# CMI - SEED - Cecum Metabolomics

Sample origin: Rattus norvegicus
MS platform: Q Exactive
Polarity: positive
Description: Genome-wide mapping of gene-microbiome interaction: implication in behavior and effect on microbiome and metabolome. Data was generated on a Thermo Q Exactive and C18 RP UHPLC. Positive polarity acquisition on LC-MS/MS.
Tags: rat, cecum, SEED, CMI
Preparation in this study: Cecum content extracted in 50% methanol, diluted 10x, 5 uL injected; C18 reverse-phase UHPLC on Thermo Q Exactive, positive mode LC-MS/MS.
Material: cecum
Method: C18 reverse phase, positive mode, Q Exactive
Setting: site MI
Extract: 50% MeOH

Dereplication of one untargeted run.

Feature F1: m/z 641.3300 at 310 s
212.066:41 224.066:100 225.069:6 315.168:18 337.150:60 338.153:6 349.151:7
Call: Unknown.

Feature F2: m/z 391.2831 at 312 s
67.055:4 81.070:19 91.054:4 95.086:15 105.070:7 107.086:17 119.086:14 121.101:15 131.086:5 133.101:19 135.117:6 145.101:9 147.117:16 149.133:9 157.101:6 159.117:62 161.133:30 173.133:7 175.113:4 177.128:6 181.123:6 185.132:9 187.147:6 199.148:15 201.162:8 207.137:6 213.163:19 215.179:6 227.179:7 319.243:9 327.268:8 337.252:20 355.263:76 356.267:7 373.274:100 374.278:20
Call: C24H39O4+; most likely C24H38O4 as [M+H]+. No structure assigned. Likely class: Steroids and steroid derivatives. (p = 0.81).
Candidates for C24H38O4 [M+H]+, with the chance of each: CC(CCC(=O)O)C1CCC2C3CC(=O)C4CC(O)CCC4(C)C3CCC12C: 0.09; 3beta,7beta-Dihydroxychol-5-en-24-oic Acid, CC(CCC(=O)O)C1CCC2C3C(O)C=C4CC(O)CCC4(C)C3CCC12C: 0.05; other: 0.86
Peak assignments: 373.274 C24H37O3+ (H2O lost); 355.263 C24H35O2+ (2 H2O lost); 337.252 C24H33O+ (3 H2O lost); 327.268 C23H35O+ (CH2O2 + H2O lost); 227.179 C17H23+ (C7H16O4 lost); 215.179 C16H23+ (C8H16O4 lost); 213.163 C16H21+ (C8H18O4 lost); 207.137 C13H19O2+ (C11H20O2 lost); 199.148 C15H19+ (C9H20O4 lost); 187.147 C14H19+; 185.132 C14H17+; 181.123 C11H17O2+; 177.128 C12H17O+; 175.113 C12H15O+; 173.133 C13H17+; 161.133 C12H17+; 159.117 C12H15+; 157.101 C12H13+; 149.133 C11H17+; 147.117 C11H15+; 145.101 C11H13+; 135.117 C10H15+; 133.101 C10H13+; 131.086 C10H11+; 121.101 C9H13+; 119.086 C9H11+; 107.086 C8H11+; 105.070 C8H9+; 95.086 C7H11+; 91.054 C7H7+; 81.070 C6H9+; 67.055 C5H7+

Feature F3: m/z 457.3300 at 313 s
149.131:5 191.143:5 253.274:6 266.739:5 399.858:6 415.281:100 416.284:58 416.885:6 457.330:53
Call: No confident match or formula.

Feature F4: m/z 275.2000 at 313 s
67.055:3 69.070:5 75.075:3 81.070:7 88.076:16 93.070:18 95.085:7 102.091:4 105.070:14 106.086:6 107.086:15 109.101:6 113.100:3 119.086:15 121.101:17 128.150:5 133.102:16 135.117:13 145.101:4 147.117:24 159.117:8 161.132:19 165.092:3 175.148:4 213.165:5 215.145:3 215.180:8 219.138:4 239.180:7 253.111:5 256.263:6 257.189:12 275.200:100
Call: Ion formula C18H27O2+; adduct and structure open. (p = 1.00).
Peak assignments: 275.200 C18H27O2+ precursor; 239.180 C18H23+ (2 H2O lost); 219.138 C14H19O2+ (C4H8 lost); 215.180 C16H23+ (C2H4O2 lost); 213.165 C16H21+ (C2H6O2 lost); 175.148 C13H19+ (C5H8O2 lost); 165.092 C10H13O2+ (C8H14 lost); 161.132 C12H17+ (C6H10O2 lost); 159.117 C12H15+ (C6H12O2 lost); 147.117 C11H15+ (C7H12O2 lost); 145.101 C11H13+ (C7H14O2 lost); 135.117 C10H15+ (C8H12O2 lost); 133.102 C10H13+ (C8H14O2 lost); 121.101 C9H13+ (C9H14O2 lost); 119.086 C9H11+ (C9H16O2 lost); 109.101 C8H13+ (C10H14O2 lost); 107.086 C8H11+ (C10H16O2 lost); 105.070 C8H9+ (C10H18O2 lost); 95.085 C7H11+ (C11H16O2 lost); 93.070 C7H9+ (C11H18O2 lost); 81.070 C6H9+ (C12H18O2 lost); 69.070 C5H9+; 67.055 C5H7+

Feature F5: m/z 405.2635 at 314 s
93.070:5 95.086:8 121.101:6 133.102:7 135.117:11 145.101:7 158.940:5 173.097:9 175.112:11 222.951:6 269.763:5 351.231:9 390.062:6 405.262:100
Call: C24H37O5+; most likely C24H36O5 as [M+H]+. No structure assigned. Likely class: Steroids and steroid derivatives. (p = 0.94).
Candidates for C24H36O5 [M+H]+, with the chance of each: 2beta,3beta-Dihydroxy-6-oxo-5alpha-chol-7-en-24-oic acid, CC(CCC(=O)O)C1CCC2C3=CC(=O)C4CC(O)C(O)CC4(C)C3CCC21C: 0.25; CC(CCC(=O)O)C1CCC2C3C(O)CC4=CC(=O)CCC4(C)C3(O)CCC12C: 0.13; CC(CCC(=O)O)C1CCC2C3C(=O)CC4=CC(O)CC(O)C4(C)C3CCC12C: 0.06; 6,7-diketolithocholic acid, CC(CCC(=O)O)C1CCC2C3C(=O)C(=O)C4CC(O)CCC4(C)C3CCC12C: 0.05; other: 0.51
Peak assignments: 405.262 C24H37O5+ precursor; 351.231 C24H31O2+ (3 H2O lost); 175.112 C12H15O+; 173.097 C12H13O+; 145.101 C11H13+; 135.117 C10H15+; 133.102 C10H13+; 121.101 C9H13+; 95.086 C7H11+; 93.070 C7H9+

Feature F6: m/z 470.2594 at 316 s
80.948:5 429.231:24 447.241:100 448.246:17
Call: Not annotated.

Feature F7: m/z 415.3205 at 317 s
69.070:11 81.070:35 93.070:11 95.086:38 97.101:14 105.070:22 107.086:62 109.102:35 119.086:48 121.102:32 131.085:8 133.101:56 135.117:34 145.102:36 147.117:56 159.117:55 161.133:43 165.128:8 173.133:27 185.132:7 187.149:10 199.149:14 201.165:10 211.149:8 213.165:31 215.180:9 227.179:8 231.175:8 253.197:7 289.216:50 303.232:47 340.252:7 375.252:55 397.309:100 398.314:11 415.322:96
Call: Ion formula C27H43O3+; adduct and structure open. Likely class: Steroids and steroid derivatives. (p = 1.00).
Peak assignments: 415.322 C27H43O3+ precursor; 397.309 C27H41O2+ (H2O lost); 303.232 C20H31O2+ (C7H12O lost); 289.216 C19H29O2+ (C8H14O lost); 231.175 C16H23O+ (C11H20O2 lost); 227.179 C17H23+ (C10H20O3 lost); 215.180 C16H23+; 213.165 C16H21+; 199.149 C15H19+; 187.149 C14H19+; 185.132 C14H17+; 173.133 C13H17+; 165.128 C11H17O+; 161.133 C12H17+; 159.117 C12H15+; 147.117 C11H15+; 145.102 C11H13+; 135.117 C10H15+; 133.101 C10H13+; 131.085 C10H11+; 121.102 C9H13+; 119.086 C9H11+; 109.102 C8H13+; 107.086 C8H11+; 105.070 C8H9+; 97.101 C7H13+; 95.086 C7H11+; 93.070 C7H9+; 81.070 C6H9+; 69.070 C5H9+

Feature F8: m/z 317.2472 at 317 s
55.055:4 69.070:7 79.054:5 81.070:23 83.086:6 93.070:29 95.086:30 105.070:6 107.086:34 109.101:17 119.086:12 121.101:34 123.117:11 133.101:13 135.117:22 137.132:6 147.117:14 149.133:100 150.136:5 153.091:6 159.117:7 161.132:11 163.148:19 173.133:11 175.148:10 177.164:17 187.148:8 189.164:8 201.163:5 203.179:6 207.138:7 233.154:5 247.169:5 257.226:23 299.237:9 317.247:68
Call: Ion formula C21H33O2+; adduct and structure open. (p = 1.00).
Peak assignments: 317.247 C21H33O2+ precursor; 299.237 C21H31O+ (H2O lost); 257.226 C19H29+ (C2H4O2 lost); 247.169 C16H23O2+ (C5H10 lost); 233.154 C15H21O2+ (C6H12 lost); 207.138 C13H19O2+ (C8H14 lost); 203.179 C15H23+ (C6H10O2 lost); 201.163 C15H21+ (C6H12O2 lost); 189.164 C14H21+ (C7H12O2 lost); 187.148 C14H19+ (C7H14O2 lost); 177.164 C13H21+ (C8H12O2 lost); 175.148 C13H19+ (C8H14O2 lost); 173.133 C13H17+ (C8H16O2 lost); 163.148 C12H19+ (C9H14O2 lost); 161.132 C12H17+ (C9H16O2 lost); 159.117 C12H15+ (C9H18O2 lost); 153.091 C9H13O2+ (C12H20 lost); 149.133 C11H17+ (C10H16O2 lost); 147.117 C11H15+ (C10H18O2 lost); 137.132 C10H17+ (C11H16O2 lost); 135.117 C10H15+ (C11H18O2 lost); 133.101 C10H13+ (C11H20O2 lost); 123.117 C9H15+ (C12H18O2 lost); 121.101 C9H13+ (C12H20O2 lost); 119.086 C9H11+ (C12H22O2 lost); 109.101 C8H13+; 107.086 C8H11+; 105.070 C8H9+; 95.086 C7H11+; 93.070 C7H9+; 83.086 C6H11+; 81.070 C6H9+; 79.054 C6H7+; 69.070 C5H9+; 55.055 C4H7+
